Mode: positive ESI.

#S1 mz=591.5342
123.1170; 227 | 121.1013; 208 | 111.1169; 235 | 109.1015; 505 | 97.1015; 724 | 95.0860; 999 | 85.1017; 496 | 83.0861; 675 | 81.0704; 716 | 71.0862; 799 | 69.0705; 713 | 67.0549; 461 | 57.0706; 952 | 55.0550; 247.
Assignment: The ion is C38H71O4+. Class: Glycerolipids. (p = 1.00). tR 1340 s.
Peak formulas, by exact mass: 55.0550 = C4H7+; 57.0706 = C4H9+; 67.0549 = C5H7+; 69.0705 = C5H9+; 71.0862 = C5H11+; 81.0704 = C6H9+; 83.0861 = C6H11+; 85.1017 = C6H13+; 95.0860 = C7H11+; 97.1015 = C7H13+; 109.1015 = C8H13+; 111.1169 = C8H15+; 121.1013 = C9H13+; 123.1170 = C9H15+

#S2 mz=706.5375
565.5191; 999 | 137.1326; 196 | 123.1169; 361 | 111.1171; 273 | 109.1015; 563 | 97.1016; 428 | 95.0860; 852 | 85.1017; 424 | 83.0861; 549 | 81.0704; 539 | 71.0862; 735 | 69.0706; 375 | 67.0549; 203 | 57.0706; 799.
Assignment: The ion is C38H77NO8P+. Class: Glycerophospholipids. (p = 0.98). tR 1343 s.
Peak formulas, by exact mass: 57.0706 = C4H9+; 67.0549 = C5H7+; 69.0706 = C5H9+; 71.0862 = C5H11+; 81.0704 = C6H9+; 83.0861 = C6H11+; 85.1017 = C6H13+; 95.0860 = C7H11+; 97.1016 = C7H13+; 109.1015 = C8H13+; 111.1171 = C8H15+; 123.1169 = C9H15+; 137.1326 = C10H17+; 565.5191 = C36H69O4+ (C2H8NO4P lost)

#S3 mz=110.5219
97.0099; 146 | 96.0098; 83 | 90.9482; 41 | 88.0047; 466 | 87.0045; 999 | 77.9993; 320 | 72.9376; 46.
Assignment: No confident match or formula. tR 1353 s.

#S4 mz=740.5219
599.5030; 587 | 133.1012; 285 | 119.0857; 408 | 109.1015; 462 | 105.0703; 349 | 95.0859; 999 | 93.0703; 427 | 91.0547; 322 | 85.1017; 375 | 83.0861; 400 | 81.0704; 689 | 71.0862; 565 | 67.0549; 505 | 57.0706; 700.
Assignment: PE 36:4, C41H74NO8P, [M+H]+; phosphatidylethanolamine by its class-specific fragments. tR 1355 s.
Peak formulas, by exact mass: 57.0706 = C4H9+; 67.0549 = C5H7+; 71.0862 = C5H11+; 81.0704 = C6H9+; 83.0861 = C6H11+; 85.1017 = C6H13+; 91.0547 = C7H7+; 93.0703 = C7H9+; 95.0859 = C7H11+; 105.0703 = C8H9+; 109.1015 = C8H13+; 119.0857 = C9H11+; 133.1012 = C10H13+

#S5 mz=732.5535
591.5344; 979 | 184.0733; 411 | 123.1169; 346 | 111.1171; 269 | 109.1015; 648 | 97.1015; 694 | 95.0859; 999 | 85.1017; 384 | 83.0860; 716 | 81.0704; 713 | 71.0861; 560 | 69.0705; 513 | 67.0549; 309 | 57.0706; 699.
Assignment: The ion is C40H79NO8P+. Class: Glycerophospholipids. (p = 1.00). tR 1358 s.
Peak formulas, by exact mass: 57.0706 = C4H9+; 67.0549 = C5H7+; 69.0705 = C5H9+; 71.0861 = C5H11+; 81.0704 = C6H9+; 83.0860 = C6H11+; 85.1017 = C6H13+; 95.0859 = C7H11+; 97.1015 = C7H13+; 109.1015 = C8H13+; 111.1171 = C8H15+; 123.1169 = C9H15+; 184.0733 = C5H15NO4P+

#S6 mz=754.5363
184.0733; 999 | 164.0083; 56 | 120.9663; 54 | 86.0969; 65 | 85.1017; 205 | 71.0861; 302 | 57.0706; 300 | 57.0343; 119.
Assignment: The ion is C40H78NNaO8P+. Class: Glycerophospholipids. Another ion of the same compound would help confirm this. (p = 0.92). tR 1359 s.
Peak formulas, by exact mass: 57.0343 = C3H5O+; 57.0706 = C4H9+; 71.0861 = C5H11+; 85.1017 = C6H13+; 86.0969 = C5H12N+; 164.0083 = C2H8NNaO4P+

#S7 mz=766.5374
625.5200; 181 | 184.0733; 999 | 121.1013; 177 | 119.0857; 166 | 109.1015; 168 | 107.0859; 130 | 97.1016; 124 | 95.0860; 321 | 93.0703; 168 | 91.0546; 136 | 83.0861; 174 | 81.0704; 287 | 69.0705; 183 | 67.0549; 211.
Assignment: The ion is C43H77NO8P+. Class: Glycerophospholipids. (p = 0.93). tR 1363 s.
Peak formulas, by exact mass: 67.0549 = C5H7+; 69.0705 = C5H9+; 81.0704 = C6H9+; 83.0861 = C6H11+; 91.0546 = C7H7+; 93.0703 = C7H9+; 95.0860 = C7H11+; 97.1016 = C7H13+; 107.0859 = C8H11+; 109.1015 = C8H13+; 119.0857 = C9H11+; 121.1013 = C9H13+; 184.0733 = C5H15NO4P+; 625.5200 = C41H69O4+ (C2H8NO4P lost)

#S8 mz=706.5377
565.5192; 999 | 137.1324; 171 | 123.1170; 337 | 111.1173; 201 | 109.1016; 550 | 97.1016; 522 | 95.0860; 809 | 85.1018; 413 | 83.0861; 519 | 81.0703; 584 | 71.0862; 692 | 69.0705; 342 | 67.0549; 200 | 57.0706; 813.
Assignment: The ion is C38H77NO8P+. Class: Glycerophospholipids. (p = 0.98). tR 1364 s.
Peak formulas, by exact mass: 57.0706 = C4H9+; 67.0549 = C5H7+; 69.0705 = C5H9+; 71.0862 = C5H11+; 81.0703 = C6H9+; 83.0861 = C6H11+; 85.1018 = C6H13+; 95.0860 = C7H11+; 97.1016 = C7H13+; 109.1016 = C8H13+; 111.1173 = C8H15+; 123.1170 = C9H15+; 137.1324 = C10H17+; 565.5192 = C36H69O4+ (C2H8NO4P lost)

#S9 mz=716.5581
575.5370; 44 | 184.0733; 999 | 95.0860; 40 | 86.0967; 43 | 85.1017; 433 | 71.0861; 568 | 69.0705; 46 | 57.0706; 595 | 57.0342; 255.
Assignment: [M+H]+ of PC O-32:2, C40H78NO7P (rule-based lipid annotation). tR 1364 s.
Peak formulas, by exact mass: 57.0342 = C3H5O+; 57.0706 = C4H9+; 69.0705 = C5H9+; 71.0861 = C5H11+; 85.1017 = C6H13+; 86.0967 = C5H12N+; 95.0860 = C7H11+; 184.0733 = C5H15NO4P+

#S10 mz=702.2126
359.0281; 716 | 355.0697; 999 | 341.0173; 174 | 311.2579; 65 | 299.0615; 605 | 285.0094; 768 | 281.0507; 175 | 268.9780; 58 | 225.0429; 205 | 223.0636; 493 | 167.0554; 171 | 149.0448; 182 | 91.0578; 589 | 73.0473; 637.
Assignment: No annotation. tR 1365 s.

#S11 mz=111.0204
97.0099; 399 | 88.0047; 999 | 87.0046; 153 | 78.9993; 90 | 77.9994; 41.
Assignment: No annotation. tR 1369 s.

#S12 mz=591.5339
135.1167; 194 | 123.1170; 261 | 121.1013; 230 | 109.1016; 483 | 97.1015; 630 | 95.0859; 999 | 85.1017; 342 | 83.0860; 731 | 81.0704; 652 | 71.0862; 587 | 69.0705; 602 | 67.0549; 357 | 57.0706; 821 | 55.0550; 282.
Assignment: C38H71O4+; most likely C38H72O5 as [M+H-H2O]+. No structure assigned. Class: Glycerolipids. (p = 0.96). tR 1372 s.
Peak formulas, by exact mass: 55.0550 = C4H7+; 57.0706 = C4H9+; 67.0549 = C5H7+; 69.0705 = C5H9+; 71.0862 = C5H11+; 81.0704 = C6H9+; 83.0860 = C6H11+; 85.1017 = C6H13+; 95.0859 = C7H11+; 97.1015 = C7H13+; 109.1016 = C8H13+; 121.1013 = C9H13+; 123.1170 = C9H15+; 135.1167 = C10H15+

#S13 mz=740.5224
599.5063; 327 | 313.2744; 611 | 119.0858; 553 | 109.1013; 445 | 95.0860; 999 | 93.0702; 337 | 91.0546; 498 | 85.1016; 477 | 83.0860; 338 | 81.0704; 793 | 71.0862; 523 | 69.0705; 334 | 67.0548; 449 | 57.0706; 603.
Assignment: phosphatidylethanolamine; PE 36:4; C41H74NO8P; [M+H]+. Sum composition; the individual chains are not resolved. tR 1376 s.
Peak formulas, by exact mass: 57.0706 = C4H9+; 67.0548 = C5H7+; 69.0705 = C5H9+; 71.0862 = C5H11+; 81.0704 = C6H9+; 83.0860 = C6H11+; 85.1016 = C6H13+; 91.0546 = C7H7+; 93.0702 = C7H9+; 95.0860 = C7H11+; 109.1013 = C8H13+; 119.0858 = C9H11+; 313.2744 = C19H37O3+; 599.5063 = C39H67O4+ (C2H8NO4P lost)

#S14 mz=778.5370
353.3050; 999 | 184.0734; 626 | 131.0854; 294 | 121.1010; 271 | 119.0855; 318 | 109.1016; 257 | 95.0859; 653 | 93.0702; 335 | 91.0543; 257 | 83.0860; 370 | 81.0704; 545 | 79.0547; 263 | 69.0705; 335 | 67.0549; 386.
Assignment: The ion is C44H77NO8P+. Class: Glycerophospholipids. (p = 0.99). tR 1377 s.
Peak formulas, by exact mass: 67.0549 = C5H7+; 69.0705 = C5H9+; 79.0547 = C6H7+; 81.0704 = C6H9+; 83.0860 = C6H11+; 91.0543 = C7H7+; 93.0702 = C7H9+; 95.0859 = C7H11+; 109.1016 = C8H13+; 119.0855 = C9H11+; 121.1010 = C9H13+; 131.0854 = C10H11+; 184.0734 = C5H15NO4P+; 353.3050 = C22H41O3+

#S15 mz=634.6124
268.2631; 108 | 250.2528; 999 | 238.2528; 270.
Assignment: C41H80NO3+; most likely C41H79NO3 as [M+H]+. No structure assigned. Class: Sphingolipids. (p = 0.96). tR 1378 s.
Peak formulas, by exact mass: 238.2528 = C16H32N+; 250.2528 = C17H32N+

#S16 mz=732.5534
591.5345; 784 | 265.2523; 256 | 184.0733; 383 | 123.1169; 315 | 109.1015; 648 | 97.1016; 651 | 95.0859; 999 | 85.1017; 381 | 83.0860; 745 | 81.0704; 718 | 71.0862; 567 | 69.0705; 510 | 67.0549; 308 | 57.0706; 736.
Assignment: The ion is C40H79NO8P+. Class: Glycerophospholipids. (p = 1.00). tR 1378 s.
Peak formulas, by exact mass: 57.0706 = C4H9+; 67.0549 = C5H7+; 69.0705 = C5H9+; 71.0862 = C5H11+; 81.0704 = C6H9+; 83.0860 = C6H11+; 85.1017 = C6H13+; 95.0859 = C7H11+; 97.1016 = C7H13+; 109.1015 = C8H13+; 123.1169 = C9H15+; 184.0733 = C5H15NO4P+; 591.5345 = C38H71O4+ (C2H8NO4P lost)

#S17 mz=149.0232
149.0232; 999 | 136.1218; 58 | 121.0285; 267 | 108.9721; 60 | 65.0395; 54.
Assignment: The ion is C8H5O3+. (p = 0.99). tR 1384 s.
Peak formulas, by exact mass: 65.0395 = C5H5+ (C3O3 lost); 121.0285 = C7H5O2+ (CO lost); 149.0232 = precursor

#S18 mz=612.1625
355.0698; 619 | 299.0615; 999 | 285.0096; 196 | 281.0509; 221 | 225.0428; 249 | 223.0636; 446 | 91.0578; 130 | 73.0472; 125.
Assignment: No confident match or formula. tR 1386 s.

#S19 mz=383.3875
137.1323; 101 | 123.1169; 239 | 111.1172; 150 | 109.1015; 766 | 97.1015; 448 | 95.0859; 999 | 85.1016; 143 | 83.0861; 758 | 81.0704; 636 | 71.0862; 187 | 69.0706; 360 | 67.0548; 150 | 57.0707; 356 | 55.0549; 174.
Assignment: C25H51O2+; most likely C25H50O2 as [M+H]+. No structure assigned. (p = 0.94). tR 1387 s.
Peak formulas, by exact mass: 55.0549 = C4H7+; 57.0707 = C4H9+; 67.0548 = C5H7+; 69.0706 = C5H9+; 71.0862 = C5H11+; 81.0704 = C6H9+; 83.0861 = C6H11+; 85.1016 = C6H13+; 95.0859 = C7H11+; 97.1015 = C7H13+; 109.1015 = C8H13+; 111.1172 = C8H15+; 123.1169 = C9H15+; 137.1323 = C10H17+

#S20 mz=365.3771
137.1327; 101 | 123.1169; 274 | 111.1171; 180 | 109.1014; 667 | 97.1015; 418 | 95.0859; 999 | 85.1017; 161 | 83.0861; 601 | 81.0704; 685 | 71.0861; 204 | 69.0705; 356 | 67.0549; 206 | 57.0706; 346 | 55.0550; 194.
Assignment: Tentative composition C25H49O+. (p = 0.83). tR 1388 s.
Peak formulas, by exact mass: 55.0550 = C4H7+; 57.0706 = C4H9+; 67.0549 = C5H7+; 69.0705 = C5H9+; 71.0861 = C5H11+; 81.0704 = C6H9+; 83.0861 = C6H11+; 85.1017 = C6H13+; 95.0859 = C7H11+; 97.1015 = C7H13+; 109.1014 = C8H13+; 111.1171 = C8H15+; 123.1169 = C9H15+; 137.1327 = C10H17+

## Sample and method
Species: Caenorhabditis elegans
Mass spectrometer: Q Exactive HF
Study design: Comparative metabolomics of C. elegans mutants lacking lysosome-related organelles (glo-1) or carboxylesterases (cest genes) against wild type, to find which modular ascarosides and glucosides depend on them. Worm body (endo) and spent medium (exo) extracts were analysed.
Material: spent medium (exo-metabolome)
Genotype: wild type (N2)
Method: MS2 acquisition: top5
Data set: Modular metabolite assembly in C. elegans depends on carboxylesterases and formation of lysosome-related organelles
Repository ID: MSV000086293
